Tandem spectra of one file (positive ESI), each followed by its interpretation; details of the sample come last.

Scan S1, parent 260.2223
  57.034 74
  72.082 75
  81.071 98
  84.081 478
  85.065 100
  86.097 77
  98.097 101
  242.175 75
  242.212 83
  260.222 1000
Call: Composition C14H30NO3+; not identified further. Confidence 0.93. Collision energy 27.5.
Peak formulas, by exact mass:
  m/z 260.222 C14H30NO3+ (precursor)
  m/z 242.212 C14H28NO2+
  m/z 85.065 C5H9O+
  m/z 81.071 C6H9+
  m/z 57.034 C3H5O+

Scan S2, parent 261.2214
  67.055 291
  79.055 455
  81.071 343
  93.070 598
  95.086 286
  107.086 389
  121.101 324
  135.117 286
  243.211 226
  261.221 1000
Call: Composition C18H29O+; not identified further. Confidence 1.00. Collision energy 27.5.
Peak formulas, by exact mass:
  m/z 261.221 C18H29O+ (precursor)
  m/z 243.211 C18H27+
  m/z 135.117 C10H15+
  m/z 121.101 C9H13+
  m/z 107.086 C8H11+
  m/z 95.086 C7H11+
  m/z 93.070 C7H9+
  m/z 81.071 C6H9+
  m/z 79.055 C6H7+
  m/z 67.055 C5H7+

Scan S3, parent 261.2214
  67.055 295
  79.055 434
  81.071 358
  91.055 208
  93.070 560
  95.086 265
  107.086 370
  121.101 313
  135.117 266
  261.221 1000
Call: Composition C18H29O+; not identified further. Confidence 1.00. Collision energy 27.5.
Peak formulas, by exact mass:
  m/z 261.221 C18H29O+ (precursor)
  m/z 135.117 C10H15+
  m/z 121.101 C9H13+
  m/z 107.086 C8H11+
  m/z 95.086 C7H11+
  m/z 93.070 C7H9+
  m/z 91.055 C7H7+
  m/z 81.071 C6H9+
  m/z 79.055 C6H7+
  m/z 67.055 C5H7+

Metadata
Organism listed for the study: Pinellia ternata
Instrument: Q Exactive
Project: Reference metabolome of Pinellia ternata, several tissues, redundant spectra removed
